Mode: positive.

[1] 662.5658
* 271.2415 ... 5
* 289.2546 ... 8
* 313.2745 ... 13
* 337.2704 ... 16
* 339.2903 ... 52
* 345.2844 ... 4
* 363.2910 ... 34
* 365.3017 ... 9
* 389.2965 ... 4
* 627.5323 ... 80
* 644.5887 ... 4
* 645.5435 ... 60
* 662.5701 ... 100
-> Fragment formulas: 645.5435 C41H73O5+, 627.5323 C41H71O4+, 339.2903 C21H39O3+. [M+NH4]+ of DG 18:1_20:3, C41H72O5 (rule-based lipid annotation). Retention 477 s.

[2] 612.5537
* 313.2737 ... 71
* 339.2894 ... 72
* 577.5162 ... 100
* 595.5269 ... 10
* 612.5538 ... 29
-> Level 3: DG 16:0_18:1 | C37H70O5 | [M+NH4]+. Retention 479 s.

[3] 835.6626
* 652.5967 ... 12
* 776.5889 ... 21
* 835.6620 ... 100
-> [M+Na]+ of SM 42:2;O2, C47H93N2O6P. Retention 480 s.

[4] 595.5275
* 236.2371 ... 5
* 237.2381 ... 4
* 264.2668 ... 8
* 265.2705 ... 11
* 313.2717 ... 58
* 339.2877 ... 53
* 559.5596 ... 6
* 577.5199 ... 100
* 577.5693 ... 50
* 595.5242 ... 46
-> Likely formula C37H70O5 ([M+H]+, ion C37H71O5+). Class: Glycerolipids. Retention 482 s.

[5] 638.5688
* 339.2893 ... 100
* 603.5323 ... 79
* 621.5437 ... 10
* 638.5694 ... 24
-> Head-group and chain ions give diacylglycerol: DG 18:1_18:1, C39H72O5, [M+NH4]+. Retention 487 s.

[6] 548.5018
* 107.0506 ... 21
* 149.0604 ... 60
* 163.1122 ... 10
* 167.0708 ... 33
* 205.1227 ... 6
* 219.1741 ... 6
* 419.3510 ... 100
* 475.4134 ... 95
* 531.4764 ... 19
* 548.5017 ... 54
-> The ion is C35H66NO3+. Retention 494 s.

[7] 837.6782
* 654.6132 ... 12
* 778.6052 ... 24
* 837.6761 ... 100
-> [M+Na]+ of SM 42:1;O2, C47H95N2O6P. Retention 503 s.

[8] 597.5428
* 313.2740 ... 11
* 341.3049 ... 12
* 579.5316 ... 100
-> Main product ions: 579.5316 C37H71O4+, 341.3049 C21H41O3+, 313.2740 C19H37O3+. Likely formula C37H72O5 ([M+H]+, ion C37H73O5+). Retention 508 s.

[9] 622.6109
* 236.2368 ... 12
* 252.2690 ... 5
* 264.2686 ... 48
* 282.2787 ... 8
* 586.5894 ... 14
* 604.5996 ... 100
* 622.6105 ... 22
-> Fragments: 604.5996 C40H78NO2+, 586.5894 C40H76NO+, 264.2686 C18H34N+, 236.2368 C16H30N+. ceramide; Cer 18:1;O2/22:0; C40H79NO3; [M+H]+. Retention 512 s.

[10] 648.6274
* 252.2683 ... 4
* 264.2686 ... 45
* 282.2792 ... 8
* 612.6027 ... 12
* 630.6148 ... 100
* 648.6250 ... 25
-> Assigned ions: 630.6148 C42H80NO2+, 282.2792 C18H36NO+, 264.2686 C18H34N+, 252.2683 C17H34N+. Level 3: Cer 18:1;O2/24:1 | C42H81NO3 | [M+H]+. Retention 512 s.

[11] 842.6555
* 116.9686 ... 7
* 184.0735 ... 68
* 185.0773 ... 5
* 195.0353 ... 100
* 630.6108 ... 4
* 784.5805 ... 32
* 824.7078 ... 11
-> Fragments: 784.5805 C44H83NO8P+, 184.0735 C5H15NO4P+. Level 3: PC 40:2 | C48H92NO8P | [M+H]+. Retention 513 s.

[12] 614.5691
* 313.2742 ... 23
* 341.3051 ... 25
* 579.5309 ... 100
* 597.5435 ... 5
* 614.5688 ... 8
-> [M+NH4]+ of DG 16:0_18:0, C37H72O5 (rule-based lipid annotation). Retention 515 s.

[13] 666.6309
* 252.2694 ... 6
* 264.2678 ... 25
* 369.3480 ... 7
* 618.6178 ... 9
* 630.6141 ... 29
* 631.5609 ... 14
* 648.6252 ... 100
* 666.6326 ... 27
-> [M+H]+ of Cer 42:1;O3, C42H83NO4. Retention 523 s.

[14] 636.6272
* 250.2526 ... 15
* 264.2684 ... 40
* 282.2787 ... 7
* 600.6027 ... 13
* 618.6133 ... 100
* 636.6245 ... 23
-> Main product ions: 282.2787 C18H36NO+, 264.2684 C18H34N+, 250.2526 C17H32N+. Lipid: Cer 41:1;O2 (C41H81NO3, [M+H]+). Only the total of carbons and double bonds is known. Retention 525 s.

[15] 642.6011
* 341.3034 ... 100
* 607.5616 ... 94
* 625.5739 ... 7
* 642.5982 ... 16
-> Fragment formulas: 625.5739 C39H77O5+, 341.3034 C21H41O3+. [M+NH4]+ of DG 18:0_18:0, C39H76O5 (rule-based lipid annotation). Retention 530 s.

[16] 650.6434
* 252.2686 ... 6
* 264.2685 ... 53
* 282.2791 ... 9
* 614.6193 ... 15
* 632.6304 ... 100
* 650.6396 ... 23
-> Cer 18:1;O2/24:0, C42H83NO3, [M+H]+; ceramide by its class-specific fragments. Retention 535 s.

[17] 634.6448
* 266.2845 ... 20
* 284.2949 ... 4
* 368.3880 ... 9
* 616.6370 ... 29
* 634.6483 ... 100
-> The ion is C42H84NO2+. Retention 545 s.

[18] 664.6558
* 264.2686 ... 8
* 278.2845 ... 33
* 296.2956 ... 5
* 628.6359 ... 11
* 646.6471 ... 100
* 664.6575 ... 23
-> Likely formula C43H85NO3 ([M+H]+, ion C43H86NO3+). Retention 547 s.

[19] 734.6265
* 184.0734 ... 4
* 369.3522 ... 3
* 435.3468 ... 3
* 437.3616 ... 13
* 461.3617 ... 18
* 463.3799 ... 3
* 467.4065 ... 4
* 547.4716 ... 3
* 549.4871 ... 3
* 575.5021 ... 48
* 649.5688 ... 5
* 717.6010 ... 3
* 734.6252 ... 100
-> Peaks explained: 717.6010 C45H81O6+, 575.5021 C37H67O4+, 463.3799 C29H51O4+, 461.3617 C29H49O4+, 437.3616 C27H49O4+, 369.3522 C27H45+. triacylglycerol; TG 42:3; C45H80O6; [M+NH4]+. Only the total of carbons and double bonds is known. Retention 551 s.

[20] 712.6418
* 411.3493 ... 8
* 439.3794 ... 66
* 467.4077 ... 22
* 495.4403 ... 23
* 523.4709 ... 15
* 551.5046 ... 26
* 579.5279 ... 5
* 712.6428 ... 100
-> Main product ions: 551.5046 C35H67O4+, 439.3794 C27H51O4+. Lipid: TG 40:0 (C43H82O6, [M+NH4]+). Retention 573 s.

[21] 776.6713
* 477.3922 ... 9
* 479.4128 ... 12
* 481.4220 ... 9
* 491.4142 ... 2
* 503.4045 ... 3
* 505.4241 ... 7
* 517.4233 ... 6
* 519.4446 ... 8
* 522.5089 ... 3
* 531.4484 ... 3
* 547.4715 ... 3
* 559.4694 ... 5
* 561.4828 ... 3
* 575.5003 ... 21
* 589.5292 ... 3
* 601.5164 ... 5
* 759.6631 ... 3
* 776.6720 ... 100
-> [M+NH4]+ of TG 45:3, C48H86O6 (rule-based lipid annotation). Retention 574 s.

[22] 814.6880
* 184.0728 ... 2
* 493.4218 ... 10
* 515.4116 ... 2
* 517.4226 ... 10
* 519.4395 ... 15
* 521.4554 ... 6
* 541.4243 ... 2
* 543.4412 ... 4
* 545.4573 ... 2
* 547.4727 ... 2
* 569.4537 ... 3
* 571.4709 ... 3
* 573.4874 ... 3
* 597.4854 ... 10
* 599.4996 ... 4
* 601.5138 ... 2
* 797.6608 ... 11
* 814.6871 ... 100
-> Lipid: TG 48:5 (C51H88O6, [M+NH4]+). Retention 574 s.

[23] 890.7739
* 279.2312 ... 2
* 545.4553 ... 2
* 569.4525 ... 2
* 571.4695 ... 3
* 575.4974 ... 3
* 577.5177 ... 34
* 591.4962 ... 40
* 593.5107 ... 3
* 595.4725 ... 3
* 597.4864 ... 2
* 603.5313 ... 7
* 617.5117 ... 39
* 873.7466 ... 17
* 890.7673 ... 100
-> Precursor ion composition C55H104NO7+; no structure assigned. Retention 577 s.

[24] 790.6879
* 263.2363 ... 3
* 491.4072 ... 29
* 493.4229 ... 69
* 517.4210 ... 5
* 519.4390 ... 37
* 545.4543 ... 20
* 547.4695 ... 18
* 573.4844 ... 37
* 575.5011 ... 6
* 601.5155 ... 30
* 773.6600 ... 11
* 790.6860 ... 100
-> [M+NH4]+ of TG 46:3, C49H88O6 (rule-based lipid annotation). Only the total of carbons and double bonds is known. Retention 579 s.

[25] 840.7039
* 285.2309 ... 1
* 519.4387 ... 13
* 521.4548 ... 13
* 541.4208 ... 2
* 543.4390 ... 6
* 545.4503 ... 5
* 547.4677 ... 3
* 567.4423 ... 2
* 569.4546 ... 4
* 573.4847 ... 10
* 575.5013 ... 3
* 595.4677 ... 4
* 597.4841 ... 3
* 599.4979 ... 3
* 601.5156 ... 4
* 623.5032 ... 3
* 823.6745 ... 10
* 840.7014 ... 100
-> Formula only (level 4): ion C53H94NO6+; adduct uncertain. Retention 582 s.

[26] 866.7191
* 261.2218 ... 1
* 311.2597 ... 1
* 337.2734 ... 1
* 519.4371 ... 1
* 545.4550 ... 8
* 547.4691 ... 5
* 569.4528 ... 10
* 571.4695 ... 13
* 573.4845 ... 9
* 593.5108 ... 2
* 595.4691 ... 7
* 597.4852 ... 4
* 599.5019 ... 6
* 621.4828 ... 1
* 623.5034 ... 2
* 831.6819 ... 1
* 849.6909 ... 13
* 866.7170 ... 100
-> Fragments: 595.4691 C39H63O4+, 573.4845 C37H65O4+, 571.4695 C37H63O4+, 545.4550 C35H61O4+. The ion is C55H96NO6+. Retention 582 s.

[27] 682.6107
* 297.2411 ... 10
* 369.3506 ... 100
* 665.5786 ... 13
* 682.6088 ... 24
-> [M+NH4]+ of CE 18:2;O, C45H76O3. Retention 584 s.

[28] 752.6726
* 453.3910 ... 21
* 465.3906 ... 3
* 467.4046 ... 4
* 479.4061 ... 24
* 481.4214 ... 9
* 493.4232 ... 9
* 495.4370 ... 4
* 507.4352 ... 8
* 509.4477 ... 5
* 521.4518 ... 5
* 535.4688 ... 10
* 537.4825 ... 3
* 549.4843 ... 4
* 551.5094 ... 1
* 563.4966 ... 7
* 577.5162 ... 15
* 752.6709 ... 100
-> Fragments: 577.5162 C37H69O4+, 549.4843 C35H65O4+, 535.4688 C34H63O4+, 493.4232 C31H57O4+. Level 3: TG 43:1 | C46H86O6 | [M+NH4]+. Retention 584 s.

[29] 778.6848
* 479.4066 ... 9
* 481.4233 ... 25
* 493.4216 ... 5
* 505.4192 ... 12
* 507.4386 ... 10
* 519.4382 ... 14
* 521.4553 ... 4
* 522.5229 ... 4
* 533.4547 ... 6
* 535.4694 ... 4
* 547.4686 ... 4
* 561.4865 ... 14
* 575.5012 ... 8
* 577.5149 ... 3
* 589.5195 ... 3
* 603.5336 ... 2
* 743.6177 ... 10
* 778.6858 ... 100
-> Main product ions: 561.4865 C36H65O4+, 519.4382 C33H59O4+, 507.4386 C32H59O4+, 481.4233 C30H57O4+. triacylglycerol; TG 45:2; C48H88O6; [M+NH4]+. Retention 586 s.

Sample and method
Source: Homo sapiens
This injection: method: positive mode QTOF; clinical group: bipolar disorder (type I); material: fasted plasma
Title: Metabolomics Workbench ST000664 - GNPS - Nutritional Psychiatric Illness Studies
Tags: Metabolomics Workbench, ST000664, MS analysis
